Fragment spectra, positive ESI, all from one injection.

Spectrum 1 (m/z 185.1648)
strong (>30%): 112.0760 [C6H10NO+ (C4H11N lost)] 123.1170 [C9H15+ (CH6N2O lost)] 185.1648 [C10H21N2O+ precursor]
medium (5-30%): 80.9484 161.9403 168.1383 [C10H18NO+ (NH3 lost)] 179.9505
weak (<5%): 81.0705 [C6H9+] 84.0813 [C5H10N+] 94.0656 [C6H8N+ (C4H13NO lost)]
Result: The ion is C10H21N2O+. Confidence 1.00. RT = 44 s

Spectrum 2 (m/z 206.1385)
strong (>30%): 128.1071 [C7H14NO+ (C2H6O3 lost)] 130.0864 [C6H12NO2+ (C3H8O2 lost)] 146.1176 [C7H16NO2+ (C2H4O2 lost)] 188.1282 [C9H18NO3+ (H2O lost)] 206.1382 [C9H20NO4+ precursor]
medium (5-30%): 90.9772 110.0970 [C7H12N+ (C2H8O4 lost)] 170.1179 [C9H16NO2+ (2 H2O lost)] 174.1494 188.1646
Result: Likely formula C9H19NO4 ([M+H]+, ion C9H20NO4+). Confidence 0.86. RT = 49 s.
Structure candidates for C9H19NO4 [M+H]+, most likely first: 45% CCC(C)C(NC(C)C(O)O)C(=O)O; 19% CC(C)CC(NC(C)C(O)O)C(=O)O; 36% other

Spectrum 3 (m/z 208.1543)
strong (>30%): 146.1176 [C7H16NO2+ (C2H6O2 lost)] 208.1544 [C9H22NO4+ precursor]
medium (5-30%): 88.0763 [C4H10NO+] 132.1021 [C6H14NO2+ (C3H8O2 lost)] 150.1126 [C6H16NO3+ (C3H6O lost)]
weak (<5%): 79.0548 86.0970 96.0813 [C6H10N+] 114.0917 [C6H12NO+ (C3H10O3 lost)] 190.1440 [C9H20NO3+ (H2O lost)]
Result: The ion is C9H22NO4+. Confidence 0.99. RT = 51 s

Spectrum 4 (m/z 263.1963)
strong (>30%): 130.0864 [C6H12NO2+] 174.1488 [C9H20NO2+ (C3H7NO2 lost)]
medium (5-30%): 80.9484 98.0969 [C6H12N+] 156.1383 [C9H18NO+] 263.1964 [C12H27N2O4+ precursor]
weak (<5%): 90.9771 114.0916 [C6H12NO+] 116.1073 [C6H14NO+] 126.8955
Result: Likely formula C12H26N2O4 ([M+H]+, ion C12H27N2O4+). Confidence 0.98. RT = 52 s

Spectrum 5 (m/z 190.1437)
strong (>30%): 172.1332 [C9H18NO2+ (H2O lost)]
medium (5-30%): 114.0916 [C6H12NO+ (C3H8O2 lost)] 154.1227 [C9H16NO+ (2 H2O lost)] 190.1437 [C9H20NO3+ precursor]
weak (<5%): 96.0813 113.0838
Result: Likely formula C9H19NO3 ([M+H]+, ion C9H20NO3+). Confidence 0.99. RT = 54 s

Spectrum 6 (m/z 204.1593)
strong (>30%): 174.1489 [C9H20NO2+ (CH2O lost)] 204.1595 [C10H22NO3+ precursor]
medium (5-30%): 98.0969 [C6H12N+] 104.0710 [C4H10NO2+] 116.1073 [C6H14NO+ (C4H8O2 lost)] 146.1176 [C7H16NO2+ (C3H6O lost)] 156.1383 [C9H18NO+ (CH4O2 lost)] 172.1332 [C9H18NO2+ (CH4O lost)]
weak (<5%): 114.0917 [C6H12NO+ (C4H10O2 lost)] 138.0550
Result: The ion is C10H22NO3+. Confidence 0.99. RT = 55 s

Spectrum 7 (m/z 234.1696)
strong (>30%): 101.0602 [C5H9O2+] 156.1383 [C9H18NO+ (C2H6O3 lost)] 174.1490 [C9H20NO2+ (C2H4O2 lost)] 234.1700 [C11H24NO4+ precursor]
medium (5-30%): 84.9601 98.0970 [C6H12N+] 116.1072 [C6H14NO+] 118.1228 [C6H16NO+] 210.9506 216.1398
Result: The ion is C11H24NO4+. Class: Carboxylic acids and derivatives. Confidence 1.00. RT = 56 s

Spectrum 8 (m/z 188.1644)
strong (>30%): 98.0970 [C6H12N+ (C4H10O2 lost)]
medium (5-30%): 156.1385 [C9H18NO+ (CH4O lost)] 170.1540 [C10H20NO+ (H2O lost)]
weak (<5%): 128.0706 170.1179 188.1650 [C10H22NO2+ precursor]
Result: Likely formula C10H21NO2 ([M+H]+, ion C10H22NO2+). Confidence 0.71. RT = 56 s

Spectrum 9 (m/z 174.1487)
strong (>30%): 156.1384 [C9H18NO+ (H2O lost)] 174.1490 [C9H20NO2+ precursor]
medium (5-30%): 98.0969 [C6H12N+ (C3H8O2 lost)] 116.1073 [C6H14NO+ (C3H6O lost)]
weak (<5%): 81.0705 96.0813 114.0916 [C6H12NO+ (C3H8O lost)] 132.1018 138.1279 [C9H16N+ (2 H2O lost)] 146.1178 [C7H16NO2+ (C2H4 lost)]
Result: The ion is C9H20NO2+. Confidence 1.00. RT = 62 s

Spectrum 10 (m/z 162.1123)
strong (>30%): 98.0969 [C6H12N+ (CH2O2 + H2O lost)] 116.1073 [C6H14NO+ (CH2O2 lost)] 144.1019 [C7H14NO2+ (H2O lost)]
medium (5-30%): 84.9603 126.0914 [C7H12NO+ (2 H2O lost)] 134.1176 [C6H16NO2+ (CO lost)]
weak (<5%): 81.0705 162.1125 [C7H16NO3+ precursor]
Result: The ion is C7H16NO3+. Class: Carboxylic acids and derivatives. Confidence 1.00. RT = 89 s

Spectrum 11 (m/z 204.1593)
strong (>30%): 172.1332 [C9H18NO2+ (CH4O lost)] 174.1488 [C9H20NO2+ (CH2O lost)] 204.1594 [C10H22NO3+ precursor]
medium (5-30%): 98.0969 [C6H12N+] 114.0918 [C6H12NO+ (C4H10O2 lost)] 116.1073 [C6H14NO+ (C4H8O2 lost)] 138.0550 156.1384 [C9H18NO+ (CH4O2 lost)]
weak (<5%): 126.0548 146.1173 [C7H16NO2+ (C3H6O lost)]
Result: The ion is C10H22NO3+. Confidence 0.99. RT = 89 s

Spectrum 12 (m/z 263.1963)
strong (>30%): 130.0864 [C6H12NO2+] 174.1488 [C9H20NO2+ (C3H7NO2 lost)]
medium (5-30%): 98.0969 [C6H12N+] 116.1072 [C6H14NO+] 156.1383 [C9H18NO+] 263.1964 [C12H27N2O4+ precursor]
weak (<5%): 96.0812 114.0916 [C6H12NO+] 138.1278
Result: Likely formula C12H26N2O4 ([M+H]+, ion C12H27N2O4+). Confidence 0.98. RT = 90 s

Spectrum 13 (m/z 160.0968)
strong (>30%): 98.0969 [C6H12N+ (CH2O3 lost)] 142.0864 [C7H12NO2+ (H2O lost)]
medium (5-30%): 113.9640 131.9744 160.0970 [C7H14NO3+ precursor]
weak (<5%): 81.0706 90.9482
Result: Likely formula C7H13NO3 ([M+H]+, ion C7H14NO3+). Confidence 0.93. RT = 118 s.
Structure candidates for C7H13NO3 [M+H]+, most likely first: 10% 7-amino-3-oxoheptanoic acid, NCCCCC(=O)CC(=O)O; 90% other

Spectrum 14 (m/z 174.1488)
strong (>30%): 174.1490 [C9H20NO2+ precursor]
medium (5-30%): 98.0969 [C6H12N+ (C3H8O2 lost)] 114.0916 [C6H12NO+ (C3H8O lost)] 116.1071 [C6H14NO+ (C3H6O lost)] 130.9665 148.9772 156.1022 156.1383 [C9H18NO+ (H2O lost)]
weak (<5%): 130.0396 146.0597
Result: Likely formula C9H19NO2 ([M+H]+, ion C9H20NO2+). Confidence 0.95. RT = 127 s.
Structure candidates, most likely first: 7% Triisopropanolamine, CC(O)CN(CC(C)O)CC(C)O as [M+H-H2O]+; 3% CC(=O)CC(C)NCCCCO as [M+H]+ (in silico); 90% other

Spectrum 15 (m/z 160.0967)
strong (>30%): 98.0969 [C6H12N+ (CH2O3 lost)] 142.0864 [C7H12NO2+ (H2O lost)]
medium (5-30%): 113.9640 131.9744 160.0970 [C7H14NO3+ precursor]
weak (<5%): 81.0705 90.9482
Result: Likely formula C7H13NO3 ([M+H]+, ion C7H14NO3+). Confidence 0.93. RT = 139 s.
Structure candidates for C7H13NO3 [M+H]+, most likely first: 10% 7-amino-3-oxoheptanoic acid, NCCCCC(=O)CC(=O)O; 90% other

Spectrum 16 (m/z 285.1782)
strong (>30%): 174.1489 [C9H20NO2+] 285.1787 [C12H26N2NaO4+ precursor]
medium (5-30%): 98.0969 [C6H12N+] 156.1385 [C9H18NO+] 196.1310 [C9H19NNaO2+ (C3H7NO2 lost)]
weak (<5%): 114.0917 [C6H12NO+] 123.1173 [C9H15+] 212.1286 [C11H18NO3+ (CH8NNaO lost)] 240.1533 267.1384
Result: Likely formula C12H26N2O4 ([M+Na]+, ion C12H26N2NaO4+). Another ion of the same compound would help confirm this. Confidence 0.91. RT = 140 s

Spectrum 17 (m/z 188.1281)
strong (>30%): 98.0969 [C6H12N+ (C3H6O3 lost)] 142.1227 [C8H16NO+ (CH2O2 lost)] 170.1176 [C9H16NO2+ (H2O lost)] 188.1281 [C9H18NO3+ precursor]
medium (5-30%): 116.1073 [C6H14NO+ (C3H4O2 lost)]
Result: The ion is C9H18NO3+. Confidence 1.00. RT = 182 s

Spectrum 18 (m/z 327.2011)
strong (>30%): 89.0603 [C4H9O2+] 133.0860 [C6H13O3+]
medium (5-30%): 177.1125 [C8H17O4+]
weak (<5%): 87.0446 98.9845
Result: The ion is C14H31O8+. Class: Organooxygen compounds. Confidence 1.00. RT = 199 s

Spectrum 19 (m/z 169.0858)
strong (>30%): 81.0705 [C6H9+ (C3H4O3 lost)] 95.0860 [C7H11+ (C2H2O3 lost)] 109.0651 [C7H9O+ (C2H4O2 lost)] 111.0444 [C6H7O2+ (C3H6O lost)] 123.0807 [C8H11O+ (CH2O2 lost)] 127.0757 [C7H11O2+ (C2H2O lost)] 151.0754 [C9H11O2+ (H2O lost)] 169.0865 [C9H13O3+ precursor]
medium (5-30%): 95.0496 [C6H7O+ (C3H6O2 lost)] 141.0910 [C8H13O2+ (CO lost)]
Result: The ion is C9H13O3+. Confidence 1.00. RT = 221 s.
Structure candidates for C9H12O3 [M+H]+, most likely first: 18% 3-methyl-2-(3-oxobutyl)-2H-furan-5-one, CC(=O)CCC1OC(=O)C=C1C; 4% Epoxyoxophorone, CC1(C)CC(=O)C2OC2(C)C1=O; 3% 2-(3-oxobutyl)cyclopentane-1,3-dione, CC(=O)CCC1C(=O)CCC1=O; 3% CC(=O)CCC1=C(C)COC1=O (in silico); 72% other

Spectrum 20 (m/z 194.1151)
strong (>30%): 87.0447 [C4H7O2+] 194.1160 [C9H17NNaO2+ precursor]
medium (5-30%): 135.0443
weak (<5%): 110.0602 [C6H8NO+ (C3H9NaO lost)] 121.0650 [C8H9O+ (CH8NNaO lost)] 148.1116 149.0602 166.0859 170.9730 176.1066
Result: The ion is C9H17NNaO2+. Another ion of the same compound would help confirm this. Confidence 0.98. RT = 266 s

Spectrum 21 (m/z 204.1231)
strong (>30%): 137.0598 [C8H9O2+ (CH9NO2 lost)]
medium (5-30%): 81.0705 [C6H9+] 109.0652 [C7H9O+ (C2H9NO3 lost)] 155.0702 [C8H11O3+ (CH7NO lost)] 169.0860 [C9H13O3+ (H2O + NH3 lost)] 173.0812 [C8H13O4+ (CH5N lost)] 187.0966 [C9H15O4+ (NH3 lost)]
weak (<5%): 127.0753 138.0551 141.0911
Result: The ion is C9H18NO4+. Confidence 1.00. RT = 277 s

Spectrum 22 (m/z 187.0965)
strong (>30%): 109.0652 [C7H9O+ (C2H6O3 lost)] 137.0598 [C8H9O2+ (CH6O2 lost)]
medium (5-30%): 81.0705 [C6H9+] 127.0755 [C7H11O2+ (C2H4O2 lost)]
weak (<5%): 79.0550 93.0703 111.0443 [C6H7O2+ (C3H8O2 lost)] 119.0494 141.0909 155.0704 [C8H11O3+ (CH4O lost)]
Result: The ion is C9H15O4+. Confidence 1.00. RT = 284 s

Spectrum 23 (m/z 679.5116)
strong (>30%): 114.0916 [C6H12NO+] 209.1647 [C12H21N2O+] 661.5012 [C36H65N6O5+ (H2O lost)] 679.5116 [C36H67N6O6+ precursor]
medium (5-30%): 96.0812 [C6H10N+] 228.1590 322.2491 [C18H32N3O2+] 341.2435 [C18H33N2O4+] 435.3340 [C24H43N4O3+] 548.4146
Result: The ion is C36H67N6O6+. Class: Lactams. Confidence 0.90. RT = 305 s

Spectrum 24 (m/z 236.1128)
strong (>30%): 100.0761 159.0652 [C7H11O4+ (C2H7NO2 lost)]
medium (5-30%): 91.0547 [C7H7+] 101.0601 [C5H9O2+] 102.0634 191.1065
weak (<5%): 117.0547 178.0889
Result: The ion is C9H18NO6+. Confidence 1.00. RT = 307 s

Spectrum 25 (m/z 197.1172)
strong (>30%): 91.0548 [C7H7+] 133.1013 [C10H13+ (CH2O2 + H2O lost)] 137.0962 [C9H13O+ (C2H4O2 lost)] 155.1067 [C9H15O2+ (C2H2O lost)] 179.1067 [C11H15O2+ (H2O lost)] 197.1167 [C11H17O3+ precursor]
medium (5-30%): 95.0860 [C7H11+] 107.0859 [C8H11+ (C3H6O3 lost)] 109.1014 [C8H13+ (C3H4O3 lost)] 165.0912 [C10H13O2+ (CH4O lost)]
Result: Likely formula C11H16O3 ([M+H]+, ion C11H17O3+). Confidence 0.75. RT = 324 s.
Structure candidates for C11H16O3 [M+H]+, most likely first: 14% Loliolide, CC1(C)CC(O)CC2(C)OC(=O)C=C12; 86% other

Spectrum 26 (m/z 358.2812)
strong (>30%): 114.0666 [C4H8N3O+] 128.1436 [C8H18N+] 140.0707 [C7H10NO2+] 228.1960 [C13H26NO2+] 358.2816 [C17H36N5O3+ precursor]
medium (5-30%): 160.1697 [C9H22NO+] 196.1697 [C12H22NO+] 245.2226 [C13H29N2O2+] 267.2065 [C13H25N5O+•] 299.2332 [C16H31N2O3+ (CH5N3 lost)]
Result: C17H36N5O3+ fits the precursor and fragments; [M+H]+ of C17H35N5O3. Structure not assigned. RT = 336 s

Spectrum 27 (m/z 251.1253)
strong (>30%): 251.1262 [C12H20NaO4+ precursor]
medium (5-30%): 89.0603 [C4H9O2+] 107.0856 [C8H11+] 123.0806 [C8H11O+] 147.1172 [C11H15+] 161.0964 [C11H13O+ (CH7NaO3 lost)] 191.1061 233.1165 233.1533
weak (<5%): 187.1124
Result: Likely formula C12H20O4 ([M+Na]+, ion C12H20NaO4+). Confidence 0.91. RT = 341 s

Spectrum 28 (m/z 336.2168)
strong (>30%): 130.0864 [C6H12NO2+]
medium (5-30%): 84.0814 [C5H10N+] 336.2171 [C19H30NO4+ precursor]
weak (<5%): 109.1014 197.0121
Result: The ion is C19H30NO4+. Confidence 0.99. RT = 344 s

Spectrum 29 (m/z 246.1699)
strong (>30%): 107.0859 [C8H11+] 123.1171 [C9H15+]
medium (5-30%): 81.0705 [C6H9+] 93.0704 [C7H9+] 109.1015 [C8H13+] 133.1011 [C10H13+] 151.1118 [C10H15O+ (C2H9NO3 lost)] 169.1224 [C10H17O2+ (C2H7NO2 lost)]
weak (<5%): 144.1018 211.1329 [C12H19O3+ (H2O + NH3 lost)]
Result: The ion is C12H24NO4+. Class: Prenol lipids. Confidence 1.00. RT = 351 s

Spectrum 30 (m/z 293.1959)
strong (>30%): 101.0602 [C5H9O2+]
weak (<5%): 121.0652 275.1630
Result: Likely formula C14H28O6 ([M+H]+, ion C14H29O6+). Confidence 0.97. RT = 367 s.
Structure candidates for C14H28O6 [M+H]+, most likely first: 5% CCC(=O)OCCOCCOCCOCCOC(C)C (in silico); 4% CC(=O)OCC(C)OCC(C)OCC(C)OCC(C)O (in silico); 3% CC(=O)OC(C)COC(C)COC(C)COC(C)CO (in silico); 88% other

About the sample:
Source given for the study: environmental samples
Acquired on: Q Exactive
Preparation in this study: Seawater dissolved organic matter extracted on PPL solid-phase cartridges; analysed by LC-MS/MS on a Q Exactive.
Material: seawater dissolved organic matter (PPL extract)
Setting: coastal survey (MBHUI)
Extract: PPL solid phase extraction
Study: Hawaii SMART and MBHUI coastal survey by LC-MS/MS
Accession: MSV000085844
